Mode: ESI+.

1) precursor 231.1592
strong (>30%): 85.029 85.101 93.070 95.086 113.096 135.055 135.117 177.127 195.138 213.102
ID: Likely formula C12H22O4 ([M+H]+, ion C12H23O4+). Estimated probability 0.97. It comes off at 3.0 min.
Annotated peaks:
85.029: C4H5O2+
85.101: C6H13+
93.070: C7H9+
95.086: C7H11+
113.096: C7H13O+
135.117: C10H15+
177.127: C12H17O+
195.138: C12H19O2+

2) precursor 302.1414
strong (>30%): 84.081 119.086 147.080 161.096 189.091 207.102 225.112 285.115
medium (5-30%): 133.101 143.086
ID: The ion is C14H24NO4S+. Estimated probability 0.92. It comes off at 3.1 min.
Annotated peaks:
119.086: C9H11+
133.101: C10H13+
143.086: C11H11+
147.080: C10H11O+
161.096: C11H13O+
189.091: C12H13O2+
207.102: C12H15O3+
225.112: C12H17O4+
285.115: C14H21O4S+

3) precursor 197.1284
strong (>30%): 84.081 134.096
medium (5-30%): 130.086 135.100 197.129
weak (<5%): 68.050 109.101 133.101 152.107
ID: The ion is C10H17N2O2+. Estimated probability 0.97. It comes off at 3.1 min.
Annotated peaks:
84.081: C5H10N+
130.086: C6H12NO2+
134.096: C9H12N+
197.129: C10H17N2O2+ (precursor)

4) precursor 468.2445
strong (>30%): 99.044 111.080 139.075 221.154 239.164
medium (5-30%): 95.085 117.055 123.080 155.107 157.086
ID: Likely formula C20H34O11 ([M+NH4]+, ion C20H38NO11+). Estimated probability 0.96. It comes off at 3.1 min.
Annotated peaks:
95.085: C7H11+
99.044: C5H7O2+
111.080: C7H11O+
117.055: C5H9O3+
123.080: C8H11O+
139.075: C8H11O2+
155.107: C9H15O2+
157.086: C8H13O3+
221.154: C14H21O2+
239.164: C14H23O3+

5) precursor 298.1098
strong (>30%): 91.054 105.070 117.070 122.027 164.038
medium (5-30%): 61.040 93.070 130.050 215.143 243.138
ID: Likely formula C14H19NO4S ([M+H]+, ion C14H20NO4S+). Estimated probability 0.93. It comes off at 3.1 min.
Ranked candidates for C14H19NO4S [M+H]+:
CC(=O)NC(CSC(CCO)c1ccccc1)C(=O)O, p=39%
not listed, p=61%
Annotated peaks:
91.054: C7H7+
93.070: C7H9+
105.070: C8H9+
117.070: C9H9+
122.027: C3H8NO2S+
130.050: C5H8NO3+
164.038: C5H10NO3S+

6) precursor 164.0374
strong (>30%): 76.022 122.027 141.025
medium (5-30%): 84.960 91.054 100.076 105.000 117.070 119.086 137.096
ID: Likely formula C5H9NO3S ([M+H]+, ion C5H10NO3S+). Estimated probability 0.95. It comes off at 3.1 min.
Annotated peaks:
76.022: C2H6NS+
100.076: C5H10NO+
105.000: C3H5O2S+
122.027: C3H8NO2S+

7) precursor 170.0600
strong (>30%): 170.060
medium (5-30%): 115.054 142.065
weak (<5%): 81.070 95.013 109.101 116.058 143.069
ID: The ion is C11H8NO+. Estimated probability 1.00. It comes off at 3.1 min.
Ranked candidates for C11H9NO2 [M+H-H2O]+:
Indoleacrylic acid, O=C(O)C=Cc1c[nH]c2ccccc12, p=30%
3-amino-2-naphthoic acid, Nc1cc2ccccc2cc1C(=O)O, p=4%
not listed, p=66%
Annotated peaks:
115.054: C9H7+
142.065: C10H8N+
170.060: C11H8NO+ (precursor)

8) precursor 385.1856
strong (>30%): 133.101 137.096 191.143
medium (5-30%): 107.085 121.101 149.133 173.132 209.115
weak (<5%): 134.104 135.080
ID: Likely formula C19H28O8 ([M+H]+, ion C19H29O8+). Likely class: Fatty Acyls. Estimated probability 0.92. It comes off at 3.1 min.
Ranked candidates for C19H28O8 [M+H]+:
CC1=CC(=O)CC(C)(C)C1C=CC(C)OC1OC(C(=O)O)C(O)C(O)C1O (in silico), p=13%
not listed, p=87%
Annotated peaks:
107.085: C8H11+
121.101: C9H13+
133.101: C10H13+
135.080: C9H11O+
137.096: C9H13O+
149.133: C11H17+
173.132: C13H17+
191.143: C13H19O+

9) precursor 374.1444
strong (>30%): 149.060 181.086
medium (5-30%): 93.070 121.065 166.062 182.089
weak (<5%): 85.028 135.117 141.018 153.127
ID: Likely formula C16H20O9 ([M+NH4]+, ion C16H24NO9+). Estimated probability 1.00. It comes off at 3.1 min.
Annotated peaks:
85.028: C4H5O2+
93.070: C7H9+
121.065: C8H9O+
149.060: C9H9O2+
181.086: C10H13O3+

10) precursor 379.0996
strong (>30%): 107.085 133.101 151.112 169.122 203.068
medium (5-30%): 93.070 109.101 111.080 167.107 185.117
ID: Likely formula C16H20O9 ([M+Na]+, ion C16H20NaO9+). Another ion of the same compound would help confirm this. Estimated probability 0.92. It comes off at 3.1 min.
Annotated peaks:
93.070: C7H9+
107.085: C8H11+
109.101: C8H13+
111.080: C7H11O+
133.101: C10H13+
151.112: C10H15O+
167.107: C10H15O2+
169.122: C10H17O2+
185.117: C10H17O3+
203.068: C10H12NaO3+

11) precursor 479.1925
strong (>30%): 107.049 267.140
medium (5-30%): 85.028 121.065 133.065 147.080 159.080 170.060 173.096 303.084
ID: Likely formula C24H30O10 ([M+H]+, ion C24H31O10+). Likely class: Lignan glycosides. Estimated probability 0.94. It comes off at 3.1 min.
Ranked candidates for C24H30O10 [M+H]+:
Enterodiol glucuronide, O=C(O)C1OC(Oc2cccc(CC(CO)C(CO)Cc3cccc(O)c3)c2)C(O)C(O)C1O, p=11%
not listed, p=89%
Annotated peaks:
85.028: C4H5O2+
107.049: C7H7O+
121.065: C8H9O+
133.065: C9H9O+
147.080: C10H11O+
159.080: C11H11O+
173.096: C12H13O+

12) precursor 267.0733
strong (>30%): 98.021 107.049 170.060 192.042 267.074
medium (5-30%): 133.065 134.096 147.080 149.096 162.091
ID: Likely formula C13H12N2O3 ([M+Na]+, ion C13H12N2NaO3+). Estimated probability 0.95. It comes off at 3.1 min.
Ranked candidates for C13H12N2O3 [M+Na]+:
Indolyl-3-acryloylglycine, O=C(O)CNC(=O)C=Cc1c[nH]c2ccccc12, p=18%
2-[3-(1H-indol-2-yl)prop-2-enoylamino]acetic acid, O=C(O)CNC(=O)C=Cc1cc2ccccc2[nH]1, p=18%
not listed, p=64%
Annotated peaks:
98.021: C2H5NNaO2+
107.049: C7H7O+
133.065: C9H9O+
147.080: C10H11O+
162.091: C10H12NO+
170.060: C11H8NO+
192.042: C11H7NNaO+
267.074: C13H12N2NaO3+ (precursor)

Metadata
Species: Homo sapiens
Mass spectrometer: Q Exactive
Method: C18 RP-UHPLC, positive mode, Q Exactive
Material: urine
Project: IIN - Seed Urine Data
Accession: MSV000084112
